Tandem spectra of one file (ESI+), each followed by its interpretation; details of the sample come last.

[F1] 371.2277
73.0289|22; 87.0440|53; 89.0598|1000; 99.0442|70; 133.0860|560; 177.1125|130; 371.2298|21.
The ion is C16H35O9+. Class: Organooxygen compounds. Estimated probability 0.99. Retention time: 1.8 min.
Peak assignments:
87.0440: C4H7O2+
89.0598: C4H9O2+
99.0442: C5H7O2+
133.0860: C6H13O3+
177.1125: C8H17O4+
371.2298: precursor

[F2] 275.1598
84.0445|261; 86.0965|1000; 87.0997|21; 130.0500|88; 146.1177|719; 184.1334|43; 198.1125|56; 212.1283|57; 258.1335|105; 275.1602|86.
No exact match. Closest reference: gamma-Glutamylleucine, CC(C)CC(NC(=O)CCC(N)C(=O)O)C(=O)O ([M+H]+ 261.1445), shifted by +14.0157 (+CH2). Likely C12H22N2O5, observed as [M+H]+. Reads as one more CH2 (methylated form or homolog). Retention time: 1.8 min.
Peak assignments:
84.0445: C4H6NO+
86.0965: C5H12N+
130.0500: C5H8NO3+
146.1177: C7H16NO2+
184.1334: C10H18NO2+
198.1125: C10H16NO3+
212.1283: C11H18NO3+
258.1335: C12H20NO5+
275.1602: precursor

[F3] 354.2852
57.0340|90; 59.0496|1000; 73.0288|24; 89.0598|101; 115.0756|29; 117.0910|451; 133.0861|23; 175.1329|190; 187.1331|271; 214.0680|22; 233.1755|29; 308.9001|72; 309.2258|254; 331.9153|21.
C17H40NO6+; most likely C17H36O6 as [M+NH4]+. No structure assigned. Estimated probability 0.95. Retention time: 2.5 min.
Candidates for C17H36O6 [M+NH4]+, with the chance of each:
CCOCC(C)OCC(C)OCC(C)OCC(C)OCC(C)O: 0.46
CCOC(C)COC(C)COC(C)COC(C)COC(C)CO: 0.29
something else: 0.25
Peak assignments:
57.0340: C3H5O+
59.0496: C3H7O+
89.0598: C4H9O2+
117.0910: C6H13O2+
175.1329: C9H19O3+
187.1331: C10H19O3+
309.2258: C15H33O6+

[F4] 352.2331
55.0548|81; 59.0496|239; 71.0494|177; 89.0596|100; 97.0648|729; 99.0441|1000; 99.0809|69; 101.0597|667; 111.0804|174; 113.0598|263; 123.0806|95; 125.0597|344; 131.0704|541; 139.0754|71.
C16H34NO7+; most likely C16H30O7 as [M+NH4]+. No structure assigned. Estimated probability 0.96. Retention time: 1.8 min.
Peak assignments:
55.0548: C4H7+
59.0496: C3H7O+
71.0494: C4H7O+
89.0596: C4H9O2+
97.0648: C6H9O+
99.0441: C5H7O2+
99.0809: C6H11O+
101.0597: C5H9O2+
111.0804: C7H11O+
113.0598: C6H9O2+
123.0806: C8H11O+
125.0597: C7H9O2+
131.0704: C6H11O3+
139.0754: C8H11O2+

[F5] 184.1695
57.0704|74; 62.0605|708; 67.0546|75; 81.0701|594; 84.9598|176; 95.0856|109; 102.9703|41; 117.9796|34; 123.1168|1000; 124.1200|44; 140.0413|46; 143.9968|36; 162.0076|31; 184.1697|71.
The ion is C11H22NO+. Estimated probability 0.99. Retention time: 1.9 min.
Peak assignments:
57.0704: C4H9+
62.0605: C2H8NO+
67.0546: C5H7+
81.0701: C6H9+
95.0856: C7H11+
123.1168: C9H15+
184.1697: precursor

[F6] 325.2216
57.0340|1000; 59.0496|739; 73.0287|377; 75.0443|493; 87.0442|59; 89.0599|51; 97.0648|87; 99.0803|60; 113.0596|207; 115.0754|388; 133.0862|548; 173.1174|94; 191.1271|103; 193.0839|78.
C15H33O7+; most likely C15H32O7 as [M+H]+. No structure assigned. Estimated probability 0.93. Retention time: 2.1 min.
Candidates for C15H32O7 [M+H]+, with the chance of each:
CC(O)COCC(COCC(C)OCC(C)O)OCC(C)O: 0.12
CC(O)COC(C)COCC(O)COC(C)COC(C)CO: 0.05
something else: 0.83
Peak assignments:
57.0340: C3H5O+
59.0496: C3H7O+
73.0287: C3H5O2+
75.0443: C3H7O2+
87.0442: C4H7O2+
89.0599: C4H9O2+
97.0648: C6H9O+
99.0803: C6H11O+
113.0596: C6H9O2+
115.0754: C6H11O2+
133.0862: C6H13O3+
173.1174: C9H17O3+
191.1271: C9H19O4+

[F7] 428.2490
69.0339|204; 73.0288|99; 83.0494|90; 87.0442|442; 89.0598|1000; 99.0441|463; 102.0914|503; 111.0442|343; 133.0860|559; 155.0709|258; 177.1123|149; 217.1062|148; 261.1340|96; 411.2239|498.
The ion is C18H38NO10+. Estimated probability 0.99. Retention time: 1.7 min.
Peak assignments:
69.0339: C4H5O+
73.0288: C3H5O2+
83.0494: C5H7O+
87.0442: C4H7O2+
89.0598: C4H9O2+
99.0441: C5H7O2+
111.0442: C6H7O2+
133.0860: C6H13O3+
155.0709: C8H11O3+
177.1123: C8H17O4+
217.1062: C10H17O5+
411.2239: C18H35O10+

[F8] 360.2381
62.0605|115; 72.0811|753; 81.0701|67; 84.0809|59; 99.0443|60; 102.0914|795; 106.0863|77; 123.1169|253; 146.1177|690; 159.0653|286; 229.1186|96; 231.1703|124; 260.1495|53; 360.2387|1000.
C18H34NO6+; most likely C18H33NO6 as [M+H]+. No structure assigned. Estimated probability 0.95. Retention time: 1.8 min.
Candidates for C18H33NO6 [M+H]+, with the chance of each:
COC(=O)CCC(=O)OC1CC(C)(C)N(OCC(C)(C)O)C(C)(C)C1: 0.04
CC(C)(O)CON1C(C)(C)CC(OC(=O)CCCC(=O)O)CC1(C)C: 0.03
CC1(C)CC(O)CC(C)(C)N1CCOCCOC(=O)CCCC(=O)O (in silico): 0.03
something else: 0.90
Peak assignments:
62.0605: C2H8NO+
72.0811: C4H10N+
81.0701: C6H9+
84.0809: C5H10N+
99.0443: C5H7O2+
102.0914: C5H12NO+
106.0863: C4H12NO2+
123.1169: C9H15+
146.1177: C7H16NO2+
159.0653: C7H11O4+
260.1495: C12H22NO5+
360.2387: precursor

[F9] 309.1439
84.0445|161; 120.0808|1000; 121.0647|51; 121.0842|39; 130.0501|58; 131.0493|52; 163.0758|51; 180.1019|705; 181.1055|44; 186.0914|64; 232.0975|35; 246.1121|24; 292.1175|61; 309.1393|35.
C15H21N2O5+; most likely C15H20N2O5 as [M+H]+. No structure assigned. Estimated probability 1.00. Retention time: 1.9 min.
Candidates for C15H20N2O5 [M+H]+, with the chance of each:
COC(=O)C(Cc1ccccc1)NC(=O)CCC(N)C(=O)O (in silico): 0.23
something else: 0.77
Peak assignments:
84.0445: C4H6NO+
120.0808: C8H10N+
121.0647: C8H9O+
130.0501: C5H8NO3+
131.0493: C9H7O+
163.0758: C10H11O2+
180.1019: C10H14NO2+
186.0914: C12H12NO+
292.1175: C15H18NO5+

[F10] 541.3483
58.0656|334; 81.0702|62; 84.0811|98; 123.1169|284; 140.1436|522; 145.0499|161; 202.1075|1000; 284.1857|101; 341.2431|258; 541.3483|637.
C28H49N2O8+; most likely C28H48N2O8 as [M+H]+. No structure assigned. Estimated probability 0.90. Retention time: 1.9 min.
Candidates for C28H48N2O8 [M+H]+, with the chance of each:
CC1(C)CC(OC(=O)CCC(=O)OCCOC(=O)CCC(=O)OC2CC(C)(C)NC(C)(C)C2)CC(C)(C)N1 (in silico): 0.16
something else: 0.84
Peak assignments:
58.0656: C3H8N+
81.0702: C6H9+
84.0811: C5H10N+
123.1169: C9H15+
140.1436: C9H18N+
145.0499: C6H9O4+
202.1075: C9H16NO4+
284.1857: C15H26NO4+
341.2431: C18H33N2O4+
541.3483: precursor

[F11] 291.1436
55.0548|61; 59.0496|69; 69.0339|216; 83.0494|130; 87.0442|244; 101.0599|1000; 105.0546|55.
C13H23O7+; most likely C13H22O7 as [M+H]+. No structure assigned. Estimated probability 0.98. Retention time: 2.5 min.
Peak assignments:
55.0548: C4H7+
59.0496: C3H7O+
69.0339: C4H5O+
83.0494: C5H7O+
87.0442: C4H7O2+
101.0599: C5H9O2+
105.0546: C4H9O3+

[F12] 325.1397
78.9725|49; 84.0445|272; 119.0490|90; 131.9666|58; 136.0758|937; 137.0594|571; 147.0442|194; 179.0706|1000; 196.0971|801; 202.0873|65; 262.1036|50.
Level 3: related to the [M+H]+ ion of Glutamyltyrosine, NC(CCC(O)=NC(Cc1ccc(O)cc1)C(=O)O)C(=O)O, with +CH2 (+14.0157 Da). Likely C15H20N2O6, observed as [M+H]+. Likely change: one more CH2 (methylated form or homolog). The link is tentative. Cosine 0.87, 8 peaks. Retention time: 1.5 min.
Peak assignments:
84.0445: C4H6NO+
119.0490: C8H7O+
136.0758: C8H10NO+
137.0594: C8H9O2+
147.0442: C9H7O2+
179.0706: C10H11O3+
196.0971: C10H14NO3+
202.0873: C12H12NO2+

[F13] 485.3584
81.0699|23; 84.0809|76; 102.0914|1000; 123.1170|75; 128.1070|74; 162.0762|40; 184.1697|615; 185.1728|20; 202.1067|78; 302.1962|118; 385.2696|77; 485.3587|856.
C26H49N2O6+; most likely C26H48N2O6 as [M+H]+. No structure assigned. Estimated probability 0.98. Retention time: 1.6 min.
Candidates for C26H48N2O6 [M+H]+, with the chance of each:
CC1(C)CC(OC(=O)CCC(=O)OC2CC(C)(C)N(CCO)C(C)(C)C2)CC(C)(C)N1CCO: 0.49
CCON1C(C)(C)CC(OC(=O)CCC(=O)OC2CC(C)(C)N(OCC)C(C)(C)C2)CC1(C)C: 0.05
something else: 0.46
Peak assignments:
84.0809: C5H10N+
102.0914: C5H12NO+
123.1170: C9H15+
128.1070: C7H14NO+
184.1697: C11H22NO+
202.1067: C9H16NO4+
302.1962: C15H28NO5+
385.2696: C20H37N2O5+
485.3587: precursor

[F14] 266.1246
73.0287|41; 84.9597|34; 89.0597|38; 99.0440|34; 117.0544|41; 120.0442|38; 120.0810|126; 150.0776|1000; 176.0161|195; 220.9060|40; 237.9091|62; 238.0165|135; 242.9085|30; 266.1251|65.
C11H16N5O3+; most likely C11H15N5O3 as [M+H]+. No structure assigned. Estimated probability 0.95. Retention time: 0.5 min.
Candidates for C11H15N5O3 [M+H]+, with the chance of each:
N6-Methyl-deoxyadenosine, CNc1ncnc2c1ncn2C1CC(O)C(CO)O1: 0.17
something else: 0.83
Peak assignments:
73.0287: C3H5O2+
117.0544: C5H9O3+
120.0810: C8H10N+
150.0776: C6H8N5+
266.1251: precursor

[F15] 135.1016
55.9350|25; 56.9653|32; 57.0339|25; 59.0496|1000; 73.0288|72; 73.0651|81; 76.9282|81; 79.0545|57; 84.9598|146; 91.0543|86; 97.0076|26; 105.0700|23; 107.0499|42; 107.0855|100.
C6H15O3+; most likely C6H14O3 as [M+H]+. No structure assigned. Estimated probability 0.98. Retention time: 0.6 min.
Candidates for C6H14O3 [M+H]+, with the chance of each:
Diglyme, COCCOCCOC: 0.04
poly(propylene glycol) macromolecule, CC(O)COC(C)CO: 0.03
1,1'-oxydi-2-propanol, CC(O)COCC(C)O: 0.03
something else: 0.90
Peak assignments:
59.0496: C3H7O+
73.0288: C3H5O2+
73.0651: C4H9O+

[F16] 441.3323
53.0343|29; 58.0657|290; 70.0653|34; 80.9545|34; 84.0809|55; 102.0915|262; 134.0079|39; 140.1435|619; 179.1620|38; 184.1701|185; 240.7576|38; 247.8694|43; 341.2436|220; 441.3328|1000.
C24H45N2O5+; most likely C24H44N2O5 as [M+H]+. No structure assigned. Estimated probability 0.95. Retention time: 1.6 min.
Peak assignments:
58.0657: C3H8N+
70.0653: C4H8N+
84.0809: C5H10N+
102.0915: C5H12NO+
134.0079: C3H4NO5+
140.1435: C9H18N+
184.1701: C11H22NO+
341.2436: C18H33N2O4+
441.3328: precursor

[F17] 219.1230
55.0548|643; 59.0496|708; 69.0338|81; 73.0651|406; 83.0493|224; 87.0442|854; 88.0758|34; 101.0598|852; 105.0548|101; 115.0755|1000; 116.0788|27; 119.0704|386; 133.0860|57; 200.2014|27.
C10H19O5+; most likely C10H18O5 as [M+H]+. No structure assigned. Estimated probability 0.99. Retention time: 2.4 min.
Candidates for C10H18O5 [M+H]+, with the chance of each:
3-(3-hydroxypentanoyloxy)pentanoic acid, CCC(O)CC(=O)OC(CC)CC(=O)O: 0.04
methyl 3-(3-hydroxybutanoyloxy)pentanoate, CCC(CC(=O)OC)OC(=O)CC(C)O: 0.04
3-(3-hydroxyhexanoyloxy)butanoic acid, CCCC(O)CC(=O)OC(C)CC(=O)O: 0.04
something else: 0.88
Peak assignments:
55.0548: C4H7+
59.0496: C3H7O+
69.0338: C4H5O+
73.0651: C4H9O+
83.0493: C5H7O+
87.0442: C4H7O2+
101.0598: C5H9O2+
105.0548: C4H9O3+
115.0755: C6H11O2+
119.0704: C5H11O3+
133.0860: C6H13O3+

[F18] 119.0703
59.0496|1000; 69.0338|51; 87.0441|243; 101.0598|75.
The ion is C5H11O3+. Estimated probability 1.00. Retention time: 2.1 min.
Peak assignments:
59.0496: C3H7O+
69.0338: C4H5O+
87.0441: C4H7O2+
101.0598: C5H9O2+

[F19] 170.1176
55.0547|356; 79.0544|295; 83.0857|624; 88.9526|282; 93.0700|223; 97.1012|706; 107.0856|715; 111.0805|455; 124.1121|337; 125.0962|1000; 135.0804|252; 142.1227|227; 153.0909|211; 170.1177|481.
Level 3: related to the [M+H-H2O]+ ion of Azelaic acid, O=C(O)CCCCCCCC(=O)O, with +HN -O (-0.9840 Da). Ion formula C9H16NO2+. The link is tentative. Retention time: 1.9 min.
Peak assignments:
55.0547: C4H7+
79.0544: C6H7+
83.0857: C6H11+
93.0700: C7H9+
97.1012: C7H13+
107.0856: C8H11+
111.0805: C7H11O+
124.1121: C8H14N+
125.0962: C8H13O+
135.0804: C9H11O+
153.0909: C9H13O2+
170.1177: precursor

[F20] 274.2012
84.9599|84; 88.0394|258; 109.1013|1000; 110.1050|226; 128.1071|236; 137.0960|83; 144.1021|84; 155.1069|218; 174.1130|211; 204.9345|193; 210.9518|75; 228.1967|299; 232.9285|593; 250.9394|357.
The ion is C14H28NO4+. Estimated probability 0.95. Retention time: 2.4 min.
Peak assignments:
88.0394: C3H6NO2+
109.1013: C8H13+
128.1071: C7H14NO+
137.0960: C9H13O+
144.1021: C7H14NO2+
155.1069: C9H15O2+
174.1130: C8H16NO3+
228.1967: C13H26NO2+

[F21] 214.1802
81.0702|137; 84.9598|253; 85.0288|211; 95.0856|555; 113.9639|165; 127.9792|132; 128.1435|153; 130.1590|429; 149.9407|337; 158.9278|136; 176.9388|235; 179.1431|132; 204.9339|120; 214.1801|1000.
The ion is C12H24NO2+. Estimated probability 0.94. Retention time: 2.0 min.
Peak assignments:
81.0702: C6H9+
85.0288: C4H5O2+
95.0856: C7H11+
179.1431: C12H19O+
214.1801: precursor

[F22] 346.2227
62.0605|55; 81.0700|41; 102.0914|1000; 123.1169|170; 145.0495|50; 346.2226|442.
C17H32NO6+; most likely C17H31NO6 as [M+H]+. No structure assigned. Estimated probability 0.99. Retention time: 1.1 min.
Candidates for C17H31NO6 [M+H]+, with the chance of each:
CC1(C)CC(OC(=O)CCC(=O)OCCO)CC(C)(C)N1CCO (in silico): 0.16
CC1(C)CC(OCCOC(=O)CCC(=O)O)CC(C)(C)N1CCO (in silico): 0.05
something else: 0.79
Peak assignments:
62.0605: C2H8NO+
81.0700: C6H9+
102.0914: C5H12NO+
123.1169: C9H15+
145.0495: C6H9O4+
346.2226: precursor

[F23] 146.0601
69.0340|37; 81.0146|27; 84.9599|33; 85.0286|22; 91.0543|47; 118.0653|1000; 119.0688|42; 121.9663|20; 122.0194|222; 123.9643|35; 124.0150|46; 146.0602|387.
The ion is C9H8NO+. Class: Indoles and derivatives. Estimated probability 1.00. Retention time: 2.2 min.
Peak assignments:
91.0543: C7H7+
118.0653: C8H8N+
146.0602: precursor

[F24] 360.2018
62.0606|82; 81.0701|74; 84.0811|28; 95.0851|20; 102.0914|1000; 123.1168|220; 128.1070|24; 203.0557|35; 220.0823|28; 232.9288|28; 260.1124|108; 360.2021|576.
The ion is C17H30NO7+. Estimated probability 0.97. Retention time: 0.9 min.
Peak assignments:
62.0606: C2H8NO+
81.0701: C6H9+
102.0914: C5H12NO+
123.1168: C9H15+
260.1124: C11H18NO6+
360.2021: precursor

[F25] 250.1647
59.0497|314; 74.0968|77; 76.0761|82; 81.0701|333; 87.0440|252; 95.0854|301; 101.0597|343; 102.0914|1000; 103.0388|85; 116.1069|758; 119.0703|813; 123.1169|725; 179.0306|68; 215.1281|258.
Ion formula probably C11H24NO5+. Estimated probability 0.83. Retention time: 2.0 min.
Peak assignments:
59.0497: C3H7O+
81.0701: C6H9+
87.0440: C4H7O2+
95.0854: C7H11+
101.0597: C5H9O2+
103.0388: C4H7O3+
119.0703: C5H11O3+
123.1169: C9H15+
215.1281: C11H19O4+

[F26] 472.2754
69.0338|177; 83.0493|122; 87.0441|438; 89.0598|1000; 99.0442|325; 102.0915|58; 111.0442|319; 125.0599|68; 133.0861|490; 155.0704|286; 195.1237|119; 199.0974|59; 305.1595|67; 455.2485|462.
C20H42NO11+; most likely C20H38O11 as [M+NH4]+. No structure assigned. Estimated probability 0.96. Retention time: 1.9 min.
Candidates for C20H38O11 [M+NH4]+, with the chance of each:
OCCOCCOCCOCCOC1COC2C(OCCOCCOCCO)COC12 (in silico): 0.12
OCCOCCOCCOCCOC=COC=COCCOCCOCCOCCO (in silico): 0.03
something else: 0.85
Peak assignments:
69.0338: C4H5O+
83.0493: C5H7O+
87.0441: C4H7O2+
89.0598: C4H9O2+
99.0442: C5H7O2+
111.0442: C6H7O2+
125.0599: C7H9O2+
133.0861: C6H13O3+
155.0704: C8H11O3+
195.1237: C8H19O5+
199.0974: C10H15O4+
455.2485: C20H39O11+

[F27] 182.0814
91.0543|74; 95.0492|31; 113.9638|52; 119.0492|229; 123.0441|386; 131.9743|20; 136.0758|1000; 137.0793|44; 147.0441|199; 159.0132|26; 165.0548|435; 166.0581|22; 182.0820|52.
Neutral formula C9H11NO3 ([M+H]+); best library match Tyrosine, SMILES NC(Cc1ccc(O)cc1)C(=O)O. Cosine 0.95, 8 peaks. Retention time: 0.4 min.
Peak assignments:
91.0543: C7H7+
95.0492: C6H7O+
119.0492: C8H7O+
123.0441: C7H7O2+
136.0758: C8H10NO+
147.0441: C9H7O2+
165.0548: C9H9O3+
182.0820: precursor

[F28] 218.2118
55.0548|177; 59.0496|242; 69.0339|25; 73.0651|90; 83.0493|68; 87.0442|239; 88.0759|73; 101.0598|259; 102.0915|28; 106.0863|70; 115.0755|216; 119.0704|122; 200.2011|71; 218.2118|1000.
The ion is C12H28NO2+. Class: Fatty Acyls. Estimated probability 0.98. Retention time: 2.4 min.
Peak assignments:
55.0548: C4H7+
59.0496: C3H7O+
69.0339: C4H5O+
73.0651: C4H9O+
83.0493: C5H7O+
87.0442: C4H7O2+
101.0598: C5H9O2+
115.0755: C6H11O2+
200.2011: C12H26NO+
218.2118: precursor

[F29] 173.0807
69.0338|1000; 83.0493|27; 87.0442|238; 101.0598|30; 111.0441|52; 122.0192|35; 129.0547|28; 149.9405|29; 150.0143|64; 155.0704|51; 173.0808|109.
The ion is C8H13O4+. May be an in-source fragment. Estimated probability 0.98. Retention time: 2.1 min.
Peak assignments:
69.0338: C4H5O+
87.0442: C4H7O2+
111.0441: C6H7O2+
155.0704: C8H11O3+
173.0808: precursor

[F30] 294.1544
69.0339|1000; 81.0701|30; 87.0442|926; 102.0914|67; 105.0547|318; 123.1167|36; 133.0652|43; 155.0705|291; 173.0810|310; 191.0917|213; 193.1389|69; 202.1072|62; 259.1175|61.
The ion is C12H24NO7+. Estimated probability 1.00. Retention time: 2.3 min.
Peak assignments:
69.0339: C4H5O+
87.0442: C4H7O2+
105.0547: C4H9O3+
133.0652: C9H9O+
155.0705: C8H11O3+
173.0810: C8H13O4+
191.0917: C8H15O5+
202.1072: C9H16NO4+
259.1175: C12H19O6+

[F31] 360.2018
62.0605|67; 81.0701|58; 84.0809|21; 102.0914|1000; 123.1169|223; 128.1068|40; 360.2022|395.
The ion is C17H30NO7+. Estimated probability 0.97. Retention time: 1.3 min.
Peak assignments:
62.0605: C2H8NO+
81.0701: C6H9+
102.0914: C5H12NO+
123.1169: C9H15+
128.1068: C7H14NO+
360.2022: precursor

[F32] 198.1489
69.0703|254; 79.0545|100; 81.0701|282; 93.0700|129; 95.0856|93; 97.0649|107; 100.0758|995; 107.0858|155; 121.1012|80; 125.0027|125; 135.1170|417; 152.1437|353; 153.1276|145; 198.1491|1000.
The ion is C11H20NO2+. Estimated probability 0.95. Retention time: 2.5 min.
Peak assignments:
69.0703: C5H9+
79.0545: C6H7+
81.0701: C6H9+
93.0700: C7H9+
95.0856: C7H11+
97.0649: C6H9O+
100.0758: C5H10NO+
107.0858: C8H11+
121.1012: C9H13+
135.1170: C10H15+
152.1437: C10H18N+
153.1276: C10H17O+
198.1491: precursor

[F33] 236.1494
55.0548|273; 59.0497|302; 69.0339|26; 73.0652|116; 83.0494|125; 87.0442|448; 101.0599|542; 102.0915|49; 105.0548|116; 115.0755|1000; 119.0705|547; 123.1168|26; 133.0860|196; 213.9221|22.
C10H22NO5+; most likely C10H18O5 as [M+NH4]+. No structure assigned. Estimated probability 0.99. Retention time: 2.4 min.
Candidates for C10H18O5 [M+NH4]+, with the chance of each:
methyl 3-(3-hydroxybutanoyloxy)pentanoate, CCC(CC(=O)OC)OC(=O)CC(C)O: 0.09
3-(3-hydroxypentanoyloxy)pentanoic acid, CCC(O)CC(=O)OC(CC)CC(=O)O: 0.08
3-(3-hydroxyhexanoyloxy)butanoic acid, CCCC(O)CC(=O)OC(C)CC(=O)O: 0.03
something else: 0.80
Peak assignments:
55.0548: C4H7+
59.0497: C3H7O+
73.0652: C4H9O+
83.0494: C5H7O+
87.0442: C4H7O2+
101.0599: C5H9O2+
105.0548: C4H9O3+
115.0755: C6H11O2+
119.0705: C5H11O3+
133.0860: C6H13O3+

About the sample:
Source given for the study: environmental samples
MS platform: Q Exactive
Preparation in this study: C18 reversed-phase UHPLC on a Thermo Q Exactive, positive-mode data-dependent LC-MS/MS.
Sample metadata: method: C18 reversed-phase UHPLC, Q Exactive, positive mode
Project: EMP 500 Metabolomics
